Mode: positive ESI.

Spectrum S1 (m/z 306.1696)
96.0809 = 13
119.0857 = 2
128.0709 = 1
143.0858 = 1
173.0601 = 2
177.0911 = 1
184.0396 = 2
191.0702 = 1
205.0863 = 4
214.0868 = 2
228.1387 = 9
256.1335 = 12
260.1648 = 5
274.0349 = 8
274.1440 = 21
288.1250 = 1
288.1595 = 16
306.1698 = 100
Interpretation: C17H24NO4+; most likely C17H23NO4 as [M+H]+. No structure assigned. Retention 3.8 min.
Annotated peaks: 96.0809: C6H10N+; 119.0857: C9H11+ (C8H13NO4 lost); 128.0709: C6H10NO2+ (C11H14O2 lost); 143.0858: C11H11+ (C6H13NO4 lost); 173.0601: C11H9O2+ (C6H15NO2 lost); 177.0911: C11H13O2+ (C6H11NO2 lost); 191.0702: C11H11O3+ (C6H13NO lost); 205.0863: C12H13O3+ (C5H11NO lost); 228.1387: C15H18NO+ (C2H6O3 lost); 256.1335: C16H18NO2+ (CH6O2 lost); 260.1648: C16H22NO2+ (CH2O2 lost); 274.1440: C16H20NO3+ (CH4O lost); 288.1595: C17H22NO3+ (H2O lost); 306.1698: precursor

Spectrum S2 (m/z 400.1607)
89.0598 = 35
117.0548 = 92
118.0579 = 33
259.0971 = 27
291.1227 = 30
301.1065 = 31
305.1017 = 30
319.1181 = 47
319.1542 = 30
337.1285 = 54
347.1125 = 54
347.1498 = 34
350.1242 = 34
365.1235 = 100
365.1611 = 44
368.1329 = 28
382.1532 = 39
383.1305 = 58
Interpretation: Composition C18H26NO9+; not identified further. Retention 4.4 min.
Annotated peaks: 89.0598: C4H9O2+; 117.0548: C5H9O3+; 259.0971: C15H15O4+ (C3H11NO5 lost); 291.1227: C16H19O5+ (C2H7NO4 lost); 305.1017: C16H17O6+ (C2H9NO3 lost); 319.1181: C17H19O6+ (CH7NO3 lost); 337.1285: C17H21O7+ (CH5NO2 lost); 347.1125: C18H19O7+ (2 H2O + NH3 lost); 350.1242: C17H20NO7+ (CH6O2 lost); 365.1235: C18H21O8+ (H2O + NH3 lost)

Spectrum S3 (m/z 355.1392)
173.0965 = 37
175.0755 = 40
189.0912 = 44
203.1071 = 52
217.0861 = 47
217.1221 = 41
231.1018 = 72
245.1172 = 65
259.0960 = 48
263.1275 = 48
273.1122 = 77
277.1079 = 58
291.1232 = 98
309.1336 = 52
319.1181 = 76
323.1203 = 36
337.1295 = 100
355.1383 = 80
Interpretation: C17H23O8+; most likely C17H22O8 as [M+H]+. No structure assigned. Retention 4.6 min.
Annotated peaks: 173.0965: C12H13O+ (C5H10O7 lost); 175.0755: C11H11O2+ (C6H12O6 lost); 189.0912: C12H13O2+ (C5H10O6 lost); 203.1071: C13H15O2+ (C4H8O6 lost); 217.0861: C13H13O3+ (C4H10O5 lost); 217.1221: C14H17O2+ (C3H6O6 lost); 231.1018: C14H15O3+ (C3H8O5 lost); 245.1172: C15H17O3+ (C2H6O5 lost); 259.0960: C15H15O4+ (C2H8O4 lost); 263.1275: C15H19O4+ (C2H4O4 lost); 273.1122: C16H17O4+ (CH6O4 lost); 277.1079: C15H17O5+ (C2H6O3 lost); 291.1232: C16H19O5+ (CH2O2 + H2O lost); 309.1336: C16H21O6+ (CH2O2 lost); 319.1181: C17H19O6+ (2 H2O lost); 337.1295: C17H21O7+ (H2O lost); 355.1383: precursor

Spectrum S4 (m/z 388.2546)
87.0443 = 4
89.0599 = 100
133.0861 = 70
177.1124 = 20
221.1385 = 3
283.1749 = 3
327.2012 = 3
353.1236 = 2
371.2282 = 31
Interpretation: C16H34O9, seen as [M+NH4]+; assigned to Octaethylene glycol, OCCOCCOCCOCCOCCOCCOCCOCCO. Likely class: Organooxygen compounds. Retention 3.5 min.
Candidates for C16H34O9 [M+NH4]+, with the chance of each: Octaethylene glycol, OCCOCCOCCOCCOCCOCCOCCOCCO 91%; other 9%
Annotated peaks: 89.0599: C4H9O2+ (piece *CCOCCO); 133.0861: C6H13O3+ (piece *CCOCCOCCO); 177.1124: C8H17O4+ (piece *CCOCCOCCOCCO); 371.2282: C16H35O9+ (NH3 lost)

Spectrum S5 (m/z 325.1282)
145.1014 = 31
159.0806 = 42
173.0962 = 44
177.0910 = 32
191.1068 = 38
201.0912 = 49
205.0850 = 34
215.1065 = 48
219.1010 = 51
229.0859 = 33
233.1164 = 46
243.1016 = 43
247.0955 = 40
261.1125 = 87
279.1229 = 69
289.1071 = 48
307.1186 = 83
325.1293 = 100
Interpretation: Composition C16H21O7+; not identified further. Retention 4.6 min.
Annotated peaks: 145.1014: C11H13+ (C5H8O7 lost); 159.0806: C11H11O+ (C5H10O6 lost); 173.0962: C12H13O+ (C4H8O6 lost); 177.0910: C11H13O2+ (C5H8O5 lost); 191.1068: C12H15O2+ (C4H6O5 lost); 201.0912: C13H13O2+ (C3H8O5 lost); 215.1065: C14H15O2+ (C2H6O5 lost); 219.1010: C13H15O3+ (C3H6O4 lost); 229.0859: C14H13O3+ (C2H8O4 lost); 243.1016: C15H15O3+ (CH6O4 lost); 261.1125: C15H17O4+ (CH2O2 + H2O lost); 279.1229: C15H19O5+ (CH2O2 lost); 289.1071: C16H17O5+ (2 H2O lost); 307.1186: C16H19O6+ (H2O lost); 325.1293: precursor

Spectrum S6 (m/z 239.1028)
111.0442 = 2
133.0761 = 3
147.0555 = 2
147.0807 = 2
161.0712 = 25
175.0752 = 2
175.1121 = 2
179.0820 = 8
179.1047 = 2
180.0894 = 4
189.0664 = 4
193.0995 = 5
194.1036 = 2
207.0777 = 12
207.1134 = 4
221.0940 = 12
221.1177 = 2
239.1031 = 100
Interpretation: C11H15N2O4+; most likely C11H14N2O4 as [M+H]+. No structure assigned. Retention 4.2 min.
Candidates for C11H14N2O4 [M+H]+, with the chance of each: 3-[5-(3-methoxy-3-oxopropyl)pyrazin-2-yl]propanoic acid, COC(=O)CCc1cnc(CCC(=O)O)cn1 17%; other 83%
Annotated peaks: 111.0442: C6H7O2+ (C5H8N2O2 lost); 133.0761: C8H9N2+ (C3H6O4 lost); 147.0555: C8H7N2O+ (C3H8O3 lost); 147.0807: C10H11O+ (CH4N2O3 lost); 161.0712: C9H9N2O+ (C2H6O3 lost); 179.0820: C9H11N2O2+ (C2H4O2 lost); 180.0894: C9H12N2O2+•; 189.0664: C10H9N2O2+ (CH6O2 lost); 207.0777: C10H11N2O3+ (CH4O lost); 239.1031: precursor

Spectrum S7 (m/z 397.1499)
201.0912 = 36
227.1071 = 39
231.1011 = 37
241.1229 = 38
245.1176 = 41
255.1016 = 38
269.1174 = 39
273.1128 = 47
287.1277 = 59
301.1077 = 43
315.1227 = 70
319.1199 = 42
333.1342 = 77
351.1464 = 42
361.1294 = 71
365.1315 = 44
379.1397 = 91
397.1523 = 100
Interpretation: C19H25O9+; most likely C19H24O9 as [M+H]+. No structure assigned. Retention 4.5 min.
Annotated peaks: 201.0912: C13H13O2+ (C6H12O7 lost); 227.1071: C15H15O2+ (C4H10O7 lost); 231.1011: C14H15O3+ (C5H10O6 lost); 241.1229: C16H17O2+ (C3H8O7 lost); 245.1176: C15H17O3+ (C4H8O6 lost); 255.1016: C16H15O3+ (C3H10O6 lost); 269.1174: C17H17O3+ (C2H8O6 lost); 273.1128: C16H17O4+ (C3H8O5 lost); 287.1277: C17H19O4+ (C2H6O5 lost); 301.1077: C17H17O5+ (C2H8O4 lost); 315.1227: C18H19O5+ (CH6O4 lost); 333.1342: C18H21O6+ (CH2O2 + H2O lost); 361.1294: C19H21O7+ (2 H2O lost); 379.1397: C19H23O8+ (H2O lost); 397.1523: precursor

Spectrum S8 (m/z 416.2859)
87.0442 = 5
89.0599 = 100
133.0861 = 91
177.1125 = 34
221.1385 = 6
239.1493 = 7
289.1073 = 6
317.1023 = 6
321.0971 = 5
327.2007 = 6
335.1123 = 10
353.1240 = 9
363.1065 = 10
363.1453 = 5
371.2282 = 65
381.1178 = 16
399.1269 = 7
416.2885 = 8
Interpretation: C18H42NO9+; most likely C18H38O9 as [M+NH4]+. No structure assigned. Retention 3.6 min.
Annotated peaks: 87.0442: C4H7O2+; 89.0599: C4H9O2+; 133.0861: C6H13O3+; 177.1125: C8H17O4+; 221.1385: C10H21O5+ (C8H21NO4 lost); 239.1493: C10H23O6+ (C8H19NO3 lost); 371.2282: C16H35O9+ (C2H7N lost); 416.2885: precursor

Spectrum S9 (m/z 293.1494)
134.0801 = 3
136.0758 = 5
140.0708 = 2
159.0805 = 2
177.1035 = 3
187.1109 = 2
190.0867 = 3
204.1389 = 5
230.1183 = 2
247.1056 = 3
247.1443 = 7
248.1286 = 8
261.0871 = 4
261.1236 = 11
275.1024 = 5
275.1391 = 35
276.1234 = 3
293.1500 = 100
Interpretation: C15H21N2O4+; most likely C15H20N2O4 as [M+H]+. No structure assigned. Retention 3.7 min.
Candidates for C15H20N2O4 [M+H]+, with the chance of each: Bripiodionen, CC(C)C1OC(=C2C(=O)C(CC(N)=O)N=C2O)C=CC1C 6%; Epiderstatin, CC1CC(C)C(O)=NC1=CC(=O)CC1CC(=O)N=C(O)C1 5%; other 89%
Annotated peaks: 136.0758: C8H10NO+ (C7H11NO3 lost); 140.0708: C7H10NO2+ (C8H11NO2 lost); 159.0805: C11H11O+ (C4H10N2O3 lost); 177.1035: C10H13N2O+ (C5H8O3 lost); 190.0867: C11H12NO2+ (C4H9NO2 lost); 204.1389: C13H18NO+ (C2H3NO3 lost); 230.1183: C14H16NO2+ (CH5NO2 lost); 247.1443: C14H19N2O2+ (CH2O2 lost); 248.1286: C14H18NO3+ (CH3NO lost); 261.1236: C14H17N2O3+ (CH4O lost); 275.1391: C15H19N2O3+ (H2O lost); 276.1234: C15H18NO4+ (NH3 lost); 293.1500: precursor

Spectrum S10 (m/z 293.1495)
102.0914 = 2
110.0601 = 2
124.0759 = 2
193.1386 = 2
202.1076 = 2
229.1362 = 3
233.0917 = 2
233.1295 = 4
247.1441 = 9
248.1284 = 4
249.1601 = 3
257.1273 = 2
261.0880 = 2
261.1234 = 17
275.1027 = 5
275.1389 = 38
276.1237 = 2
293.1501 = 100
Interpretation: Composition C15H21N2O4+; not identified further. Retention 3.6 min.
Annotated peaks: 102.0914: C5H12NO+ (C10H9NO3 lost); 110.0601: C6H8NO+ (C9H13NO3 lost); 202.1076: C9H16NO4+ (C6H5N lost); 233.1295: C13H17N2O2+ (C2H4O2 lost); 247.1441: C14H19N2O2+ (CH2O2 lost); 248.1284: C14H18NO3+ (CH3NO lost); 249.1601: C14H21N2O2+ (CO2 lost); 261.1234: C14H17N2O3+ (CH4O lost); 275.1389: C15H19N2O3+ (H2O lost); 276.1237: C15H18NO4+ (NH3 lost); 293.1501: precursor

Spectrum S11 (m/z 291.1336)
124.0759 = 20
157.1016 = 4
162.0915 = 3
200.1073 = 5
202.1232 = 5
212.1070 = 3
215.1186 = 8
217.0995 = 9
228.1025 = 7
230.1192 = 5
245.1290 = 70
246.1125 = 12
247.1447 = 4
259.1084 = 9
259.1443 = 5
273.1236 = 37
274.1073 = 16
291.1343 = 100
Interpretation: Composition C15H19N2O4+; not identified further. Retention 4.0 min.
Annotated peaks: 124.0759: C7H10NO+ (C8H9NO3 lost); 157.1016: C12H13+ (C3H6N2O4 lost); 162.0915: C10H12NO+ (C5H7NO3 lost); 200.1073: C13H14NO+ (C2H5NO3 lost); 202.1232: C13H16NO+ (C2H3NO3 lost); 212.1070: C14H14NO+ (CH5NO3 lost); 215.1186: C13H15N2O+ (C2H4O3 lost); 228.1025: C14H14NO2+ (CH5NO2 lost); 245.1290: C14H17N2O2+ (CH2O2 lost); 246.1125: C14H16NO3+ (CH3NO lost); 247.1447: C14H19N2O2+ (CO2 lost); 259.1084: C14H15N2O3+ (CH4O lost); 273.1236: C15H17N2O3+ (H2O lost); 274.1073: C15H16NO4+ (NH3 lost); 291.1343: precursor

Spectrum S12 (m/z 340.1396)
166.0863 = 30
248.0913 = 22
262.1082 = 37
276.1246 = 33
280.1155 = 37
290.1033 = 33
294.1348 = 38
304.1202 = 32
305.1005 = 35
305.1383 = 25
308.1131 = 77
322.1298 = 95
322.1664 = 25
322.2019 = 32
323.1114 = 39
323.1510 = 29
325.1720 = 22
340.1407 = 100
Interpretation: Composition C16H22NO7+; not identified further. Retention 4.2 min.
Annotated peaks: 166.0863: C9H12NO2+ (C7H10O5 lost); 248.0913: C13H14NO4+ (C3H8O3 lost); 262.1082: C14H16NO4+ (C2H6O3 lost); 290.1033: C15H16NO5+ (CH6O2 lost); 294.1348: C15H20NO5+ (CH2O2 lost); 308.1131: C15H18NO6+ (CH4O lost); 322.1298: C16H20NO6+ (H2O lost); 340.1407: precursor

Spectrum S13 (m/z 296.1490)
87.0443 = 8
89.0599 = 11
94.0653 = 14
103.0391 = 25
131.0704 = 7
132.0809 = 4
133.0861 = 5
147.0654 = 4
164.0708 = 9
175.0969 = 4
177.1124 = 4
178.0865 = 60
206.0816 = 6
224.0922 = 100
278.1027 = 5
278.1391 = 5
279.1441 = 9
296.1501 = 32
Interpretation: The ion is best explained as C15H22NO5+. Retention 3.7 min.
Annotated peaks: 87.0443: C4H7O2+; 89.0599: C4H9O2+; 94.0653: C6H8N+; 103.0391: C4H7O3+ (C11H15NO2 lost); 131.0704: C6H11O3+ (C9H11NO2 lost); 132.0809: C9H10N+ (C6H12O5 lost); 133.0861: C6H13O3+ (C9H9NO2 lost); 164.0708: C9H10NO2+ (C6H12O3 lost); 175.0969: C8H15O4+ (C7H7NO lost); 178.0865: C10H12NO2+ (C5H10O3 lost); 206.0816: C11H12NO3+ (C4H10O2 lost); 224.0922: C11H14NO4+ (C4H8O lost); 278.1391: C15H20NO4+ (H2O lost); 296.1501: precursor

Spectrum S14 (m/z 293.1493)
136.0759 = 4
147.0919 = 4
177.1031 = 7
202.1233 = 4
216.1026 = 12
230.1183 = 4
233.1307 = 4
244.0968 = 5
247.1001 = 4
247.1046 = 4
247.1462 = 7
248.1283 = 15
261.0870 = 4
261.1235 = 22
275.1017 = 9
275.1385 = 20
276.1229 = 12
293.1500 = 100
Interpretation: Composition C15H21N2O4+; not identified further. Retention 3.8 min.
Candidates for C15H20N2O4 [M+H]+, with the chance of each: Epiderstatin, CC1CC(C)C(O)=NC1=CC(=O)CC1CC(=O)N=C(O)C1 5%; Bripiodionen, CC(C)C1OC(=C2C(=O)C(CC(N)=O)N=C2O)C=CC1C 5%; other 90%
Annotated peaks: 136.0759: C8H10NO+ (C7H11NO3 lost); 147.0919: C9H11N2+ (C6H10O4 lost); 177.1031: C10H13N2O+ (C5H8O3 lost); 202.1233: C13H16NO+ (C2H5NO3 lost); 216.1026: C13H14NO2+ (C2H7NO2 lost); 230.1183: C14H16NO2+ (CH5NO2 lost); 244.0968: C14H14NO3+ (CH7NO lost); 248.1283: C14H18NO3+ (CH3NO lost); 261.1235: C14H17N2O3+ (CH4O lost); 275.1385: C15H19N2O3+ (H2O lost); 276.1229: C15H18NO4+ (NH3 lost); 293.1500: precursor

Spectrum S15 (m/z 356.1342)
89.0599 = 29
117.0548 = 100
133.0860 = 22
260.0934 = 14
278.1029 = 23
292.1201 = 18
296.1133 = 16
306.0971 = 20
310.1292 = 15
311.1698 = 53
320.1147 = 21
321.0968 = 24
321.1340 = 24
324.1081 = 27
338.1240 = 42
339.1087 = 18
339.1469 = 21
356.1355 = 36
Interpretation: Composition C16H22NO8+; not identified further. Retention 3.8 min.
Annotated peaks: 89.0599: C4H9O2+; 117.0548: C5H9O3+; 133.0860: C6H13O3+; 278.1029: C14H16NO5+ (C2H6O3 lost); 296.1133: C14H18NO6+ (C2H4O2 lost); 306.0971: C15H16NO6+ (CH6O2 lost); 310.1292: C15H20NO6+ (CH2O2 lost); 321.0968: C16H17O7+ (H2O + NH3 lost); 324.1081: C15H18NO7+ (CH4O lost); 338.1240: C16H20NO7+ (H2O lost); 339.1087: C16H19O8+ (NH3 lost); 356.1355: precursor

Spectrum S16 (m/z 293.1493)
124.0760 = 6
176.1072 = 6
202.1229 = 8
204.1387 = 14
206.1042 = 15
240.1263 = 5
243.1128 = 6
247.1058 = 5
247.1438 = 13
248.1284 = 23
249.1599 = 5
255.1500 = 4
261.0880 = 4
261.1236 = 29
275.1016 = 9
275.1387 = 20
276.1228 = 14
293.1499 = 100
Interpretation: Composition C15H21N2O4+; not identified further. Retention 3.9 min.
Annotated peaks: 124.0760: C7H10NO+ (C8H11NO3 lost); 176.1072: C11H14NO+ (C4H7NO3 lost); 202.1229: C13H16NO+ (C2H5NO3 lost); 204.1387: C13H18NO+ (C2H3NO3 lost); 240.1263: C15H16N2O+•; 243.1128: C14H15N2O2+ (CH6O2 lost); 247.1438: C14H19N2O2+ (CH2O2 lost); 248.1284: C14H18NO3+ (CH3NO lost); 249.1599: C14H21N2O2+ (CO2 lost); 261.1236: C14H17N2O3+ (CH4O lost); 275.1387: C15H19N2O3+ (H2O lost); 276.1228: C15H18NO4+ (NH3 lost); 293.1499: precursor

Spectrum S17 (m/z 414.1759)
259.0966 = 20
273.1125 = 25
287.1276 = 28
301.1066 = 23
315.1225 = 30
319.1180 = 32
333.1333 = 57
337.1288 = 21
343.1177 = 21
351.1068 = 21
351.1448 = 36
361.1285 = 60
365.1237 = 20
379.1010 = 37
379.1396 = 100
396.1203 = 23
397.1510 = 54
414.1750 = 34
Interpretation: C19H28NO9+; most likely C19H24O9 as [M+NH4]+. No structure assigned. Retention 4.4 min.
Annotated peaks: 273.1125: C16H17O4+ (C3H11NO5 lost); 287.1276: C17H19O4+ (C2H9NO5 lost); 301.1066: C17H17O5+ (C2H11NO4 lost); 315.1225: C18H19O5+ (CH9NO4 lost); 319.1180: C17H19O6+ (C2H9NO3 lost); 333.1333: C18H21O6+ (CH7NO3 lost); 337.1288: C17H21O7+ (C2H7NO2 lost); 343.1177: C19H19O6+ (H9NO3 lost); 351.1448: C18H23O7+ (CH5NO2 lost); 361.1285: C19H21O7+ (2 H2O + NH3 lost); 365.1237: C18H21O8+ (CH7NO lost); 379.1396: C19H23O8+ (H2O + NH3 lost); 397.1510: C19H25O9+ (NH3 lost); 414.1750: precursor

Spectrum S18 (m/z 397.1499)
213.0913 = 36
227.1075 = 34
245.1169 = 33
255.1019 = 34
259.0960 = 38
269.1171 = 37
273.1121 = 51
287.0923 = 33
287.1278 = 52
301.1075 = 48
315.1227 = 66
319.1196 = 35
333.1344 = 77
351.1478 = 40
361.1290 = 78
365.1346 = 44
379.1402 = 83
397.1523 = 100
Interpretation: Composition C19H25O9+; not identified further. Retention 4.4 min.
Annotated peaks: 213.0913: C14H13O2+ (C5H12O7 lost); 227.1075: C15H15O2+ (C4H10O7 lost); 245.1169: C15H17O3+ (C4H8O6 lost); 255.1019: C16H15O3+ (C3H10O6 lost); 259.0960: C15H15O4+ (C4H10O5 lost); 269.1171: C17H17O3+ (C2H8O6 lost); 273.1121: C16H17O4+ (C3H8O5 lost); 287.0923: C16H15O5+ (C3H10O4 lost); 287.1278: C17H19O4+ (C2H6O5 lost); 301.1075: C17H17O5+ (C2H8O4 lost); 315.1227: C18H19O5+ (CH6O4 lost); 333.1344: C18H21O6+ (CH2O2 + H2O lost); 361.1290: C19H21O7+ (2 H2O lost); 379.1402: C19H23O8+ (H2O lost); 397.1523: precursor

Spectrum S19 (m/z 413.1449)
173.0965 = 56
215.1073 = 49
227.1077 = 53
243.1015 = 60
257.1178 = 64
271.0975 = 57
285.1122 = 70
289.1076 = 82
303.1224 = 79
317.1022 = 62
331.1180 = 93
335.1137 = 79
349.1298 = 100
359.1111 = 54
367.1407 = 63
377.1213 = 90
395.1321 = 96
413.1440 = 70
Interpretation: C19H25O10+; most likely C19H24O10 as [M+H]+. No structure assigned. Retention 4.3 min.
Annotated peaks: 173.0965: C12H13O+; 215.1073: C14H15O2+ (C5H10O8 lost); 227.1077: C15H15O2+ (C4H10O8 lost); 243.1015: C15H15O3+ (C4H10O7 lost); 257.1178: C16H17O3+ (C3H8O7 lost); 271.0975: C16H15O4+ (C3H10O6 lost); 285.1122: C17H17O4+ (C2H8O6 lost); 289.1076: C16H17O5+ (C3H8O5 lost); 303.1224: C17H19O5+ (C2H6O5 lost); 317.1022: C17H17O6+ (C2H8O4 lost); 331.1180: C18H19O6+ (CH6O4 lost); 335.1137: C17H19O7+ (C2H6O3 lost); 349.1298: C18H21O7+ (CH2O2 + H2O lost); 413.1440: precursor

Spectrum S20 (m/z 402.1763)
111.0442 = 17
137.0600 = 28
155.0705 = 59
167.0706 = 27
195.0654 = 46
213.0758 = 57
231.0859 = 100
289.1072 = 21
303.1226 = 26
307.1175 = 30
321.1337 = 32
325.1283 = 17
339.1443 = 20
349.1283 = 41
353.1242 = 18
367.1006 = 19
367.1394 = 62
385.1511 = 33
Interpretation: C18H28NO9+; most likely C18H24O9 as [M+NH4]+. No structure assigned. Retention 4.6 min.
Annotated peaks: 111.0442: C6H7O2+; 137.0600: C8H9O2+; 155.0705: C8H11O3+; 167.0706: C9H11O3+; 195.0654: C10H11O4+; 213.0758: C10H13O5+ (C8H15NO4 lost); 231.0859: C10H15O6+ (C8H13NO3 lost); 289.1072: C16H17O5+ (C2H11NO4 lost); 303.1226: C17H19O5+ (CH9NO4 lost); 307.1175: C16H19O6+ (C2H9NO3 lost); 321.1337: C17H21O6+ (CH7NO3 lost); 325.1283: C16H21O7+ (C2H7NO2 lost); 339.1443: C17H23O7+ (CH5NO2 lost); 349.1283: C18H21O7+ (2 H2O + NH3 lost); 353.1242: C17H21O8+ (CH7NO lost); 367.1394: C18H23O8+ (H2O + NH3 lost); 385.1511: C18H25O9+ (NH3 lost)

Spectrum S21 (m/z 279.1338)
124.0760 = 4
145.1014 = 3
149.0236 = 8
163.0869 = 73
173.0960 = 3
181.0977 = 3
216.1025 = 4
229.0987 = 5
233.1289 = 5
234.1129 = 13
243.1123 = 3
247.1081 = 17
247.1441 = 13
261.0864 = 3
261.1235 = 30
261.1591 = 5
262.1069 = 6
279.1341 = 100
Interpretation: Tentative composition C14H19N2O4+. Retention 3.6 min.
Annotated peaks: 124.0760: C7H10NO+ (C7H9NO3 lost); 145.1014: C11H13+ (C3H6N2O4 lost); 149.0236: C8H5O3+ (C6H14N2O lost); 163.0869: C9H11N2O+ (C5H8O3 lost); 173.0960: C12H13O+ (C2H6N2O3 lost); 181.0977: C9H13N2O2+ (C5H6O2 lost); 216.1025: C13H14NO2+ (CH5NO2 lost); 233.1289: C13H17N2O2+ (CH2O2 lost); 234.1129: C13H16NO3+ (CH3NO lost); 243.1123: C14H15N2O2+ (2 H2O lost); 247.1081: C13H15N2O3+ (CH4O lost); 261.1235: C14H17N2O3+ (H2O lost); 262.1069: C14H16NO4+ (NH3 lost); 279.1341: precursor

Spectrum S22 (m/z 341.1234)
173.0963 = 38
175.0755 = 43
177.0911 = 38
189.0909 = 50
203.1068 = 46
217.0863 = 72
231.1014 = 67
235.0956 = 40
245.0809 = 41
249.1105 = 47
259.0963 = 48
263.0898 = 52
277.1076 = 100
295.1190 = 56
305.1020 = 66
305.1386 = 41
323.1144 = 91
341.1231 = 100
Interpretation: C16H21O8+; most likely C16H20O8 as [M+H]+. No structure assigned. Retention 4.2 min.
Annotated peaks: 173.0963: C12H13O+ (C4H8O7 lost); 175.0755: C11H11O2+ (C5H10O6 lost); 177.0911: C11H13O2+ (C5H8O6 lost); 189.0909: C12H13O2+ (C4H8O6 lost); 203.1068: C13H15O2+ (C3H6O6 lost); 217.0863: C13H13O3+ (C3H8O5 lost); 231.1014: C14H15O3+ (C2H6O5 lost); 245.0809: C14H13O4+ (C2H8O4 lost); 259.0963: C15H15O4+ (CH6O4 lost); 277.1076: C15H17O5+ (CH2O2 + H2O lost); 295.1190: C15H19O6+ (CH2O2 lost); 305.1020: C16H17O6+ (2 H2O lost); 341.1231: precursor

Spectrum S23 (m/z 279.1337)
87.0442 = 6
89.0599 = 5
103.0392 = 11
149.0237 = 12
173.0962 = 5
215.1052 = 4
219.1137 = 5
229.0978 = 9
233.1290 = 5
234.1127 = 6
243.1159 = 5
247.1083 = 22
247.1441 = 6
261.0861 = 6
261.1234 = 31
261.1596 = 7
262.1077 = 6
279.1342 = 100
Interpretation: Tentative composition C14H19N2O4+. Retention 3.7 min.
Annotated peaks: 87.0442: C4H7O2+ (C10H12N2O2 lost); 103.0392: C4H7O3+ (C10H12N2O lost); 149.0237: C8H5O3+ (C6H14N2O lost); 173.0962: C12H13O+ (C2H6N2O3 lost); 219.1137: C12H15N2O2+ (C2H4O2 lost); 229.0978: C13H13N2O2+ (CH6O2 lost); 233.1290: C13H17N2O2+ (CH2O2 lost); 234.1127: C13H16NO3+ (CH3NO lost); 247.1083: C13H15N2O3+ (CH4O lost); 261.1234: C14H17N2O3+ (H2O lost); 262.1077: C14H16NO4+ (NH3 lost); 279.1342: precursor

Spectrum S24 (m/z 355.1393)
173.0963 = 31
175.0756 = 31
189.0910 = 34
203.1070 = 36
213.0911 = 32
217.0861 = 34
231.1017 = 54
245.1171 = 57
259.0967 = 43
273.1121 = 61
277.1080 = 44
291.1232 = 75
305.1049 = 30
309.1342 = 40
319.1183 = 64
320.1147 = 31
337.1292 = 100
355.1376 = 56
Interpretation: C17H23O8+; most likely C17H22O8 as [M+H]+. No structure assigned. Retention 4.5 min.
Annotated peaks: 173.0963: C12H13O+ (C5H10O7 lost); 175.0756: C11H11O2+ (C6H12O6 lost); 189.0910: C12H13O2+ (C5H10O6 lost); 203.1070: C13H15O2+ (C4H8O6 lost); 213.0911: C14H13O2+ (C3H10O6 lost); 217.0861: C13H13O3+ (C4H10O5 lost); 231.1017: C14H15O3+ (C3H8O5 lost); 245.1171: C15H17O3+ (C2H6O5 lost); 259.0967: C15H15O4+ (C2H8O4 lost); 273.1121: C16H17O4+ (CH6O4 lost); 277.1080: C15H17O5+ (C2H6O3 lost); 291.1232: C16H19O5+ (CH2O2 + H2O lost); 309.1342: C16H21O6+ (CH2O2 lost); 319.1183: C17H19O6+ (2 H2O lost); 337.1292: C17H21O7+ (H2O lost); 355.1376: precursor

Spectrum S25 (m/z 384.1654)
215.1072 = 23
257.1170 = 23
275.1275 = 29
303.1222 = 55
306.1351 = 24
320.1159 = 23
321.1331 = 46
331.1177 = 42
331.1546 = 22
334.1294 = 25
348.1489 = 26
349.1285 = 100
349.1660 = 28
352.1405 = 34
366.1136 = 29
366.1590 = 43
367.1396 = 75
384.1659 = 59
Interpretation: Composition C18H26NO8+; not identified further. Retention 4.6 min.
Annotated peaks: 215.1072: C14H15O2+ (C4H11NO6 lost); 257.1170: C16H17O3+ (C2H9NO5 lost); 275.1275: C16H19O4+ (C2H7NO4 lost); 303.1222: C17H19O5+ (CH7NO3 lost); 306.1351: C16H20NO5+ (C2H6O3 lost); 321.1331: C17H21O6+ (CH5NO2 lost); 331.1177: C18H19O6+ (2 H2O + NH3 lost); 334.1294: C17H20NO6+ (CH6O2 lost); 349.1285: C18H21O7+ (H2O + NH3 lost); 352.1405: C17H22NO7+ (CH4O lost); 367.1396: C18H23O8+ (NH3 lost); 384.1659: precursor

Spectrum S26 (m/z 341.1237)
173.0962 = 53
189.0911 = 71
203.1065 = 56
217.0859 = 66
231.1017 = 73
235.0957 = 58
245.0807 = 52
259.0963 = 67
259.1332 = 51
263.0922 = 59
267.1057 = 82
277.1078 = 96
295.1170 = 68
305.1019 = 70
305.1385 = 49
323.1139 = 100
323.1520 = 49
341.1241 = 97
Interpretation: C16H21O8+; most likely C16H20O8 as [M+H]+. No structure assigned. Retention 4.3 min.
Annotated peaks: 173.0962: C12H13O+ (C4H8O7 lost); 189.0911: C12H13O2+ (C4H8O6 lost); 203.1065: C13H15O2+ (C3H6O6 lost); 217.0859: C13H13O3+ (C3H8O5 lost); 231.1017: C14H15O3+ (C2H6O5 lost); 245.0807: C14H13O4+ (C2H8O4 lost); 259.0963: C15H15O4+ (CH6O4 lost); 263.0922: C14H15O5+ (C2H6O3 lost); 277.1078: C15H17O5+ (CH2O2 + H2O lost); 305.1019: C16H17O6+ (2 H2O lost); 323.1139: C16H19O7+ (H2O lost); 341.1241: precursor

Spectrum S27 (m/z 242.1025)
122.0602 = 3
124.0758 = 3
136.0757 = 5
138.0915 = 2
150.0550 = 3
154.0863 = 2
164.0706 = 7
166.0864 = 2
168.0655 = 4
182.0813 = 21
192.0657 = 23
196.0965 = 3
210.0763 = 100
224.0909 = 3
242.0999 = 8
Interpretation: C11H16NO5+; most likely C11H15NO5 as [M+H]+. No structure assigned. Retention 3.9 min.
Annotated peaks: 136.0757: C8H10NO+ (C3H6O4 lost); 164.0706: C9H10NO2+ (C2H6O3 lost); 182.0813: C9H12NO3+ (C2H4O2 lost); 192.0657: C10H10NO3+ (CH6O2 lost); 210.0763: C10H12NO4+ (CH4O lost); 242.0999: precursor

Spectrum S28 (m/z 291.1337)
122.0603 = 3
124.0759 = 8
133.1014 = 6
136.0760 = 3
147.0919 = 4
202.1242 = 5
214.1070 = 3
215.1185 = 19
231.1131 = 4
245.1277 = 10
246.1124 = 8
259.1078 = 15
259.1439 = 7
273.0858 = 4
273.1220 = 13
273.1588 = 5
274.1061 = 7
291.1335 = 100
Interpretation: Composition C15H19N2O4+; not identified further. Retention 3.9 min.
Annotated peaks: 122.0603: C7H8NO+ (C8H11NO3 lost); 124.0759: C7H10NO+ (C8H9NO3 lost); 133.1014: C10H13+ (C5H6N2O4 lost); 136.0760: C8H10NO+ (C7H9NO3 lost); 147.0919: C9H11N2+ (C6H8O4 lost); 214.1070: C10H16NO4+ (C5H3N lost); 215.1185: C13H15N2O+ (C2H4O3 lost); 231.1131: C13H15N2O2+ (C2H4O2 lost); 246.1124: C14H16NO3+ (CH3NO lost); 259.1078: C14H15N2O3+ (CH4O lost); 291.1335: precursor

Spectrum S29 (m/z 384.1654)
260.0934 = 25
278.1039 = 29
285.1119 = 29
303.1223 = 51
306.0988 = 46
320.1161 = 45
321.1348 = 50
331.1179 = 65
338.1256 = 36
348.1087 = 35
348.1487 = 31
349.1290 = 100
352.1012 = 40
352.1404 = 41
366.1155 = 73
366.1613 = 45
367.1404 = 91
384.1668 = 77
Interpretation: Composition C18H26NO8+; not identified further. Retention 4.0 min.
Annotated peaks: 285.1119: C17H17O4+ (CH9NO4 lost); 303.1223: C17H19O5+ (CH7NO3 lost); 331.1179: C18H19O6+ (2 H2O + NH3 lost); 349.1290: C18H21O7+ (H2O + NH3 lost); 352.1404: C17H22NO7+ (CH4O lost); 367.1404: C18H23O8+ (NH3 lost); 384.1668: precursor

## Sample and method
Source given for the study: environmental samples
MS platform: Q-Exactive
Preparation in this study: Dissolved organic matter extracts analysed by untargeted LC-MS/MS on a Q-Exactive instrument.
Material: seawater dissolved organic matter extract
Method: Q-Exactive LC-MS/MS
Study: DOM Scripps Pier - 02162016
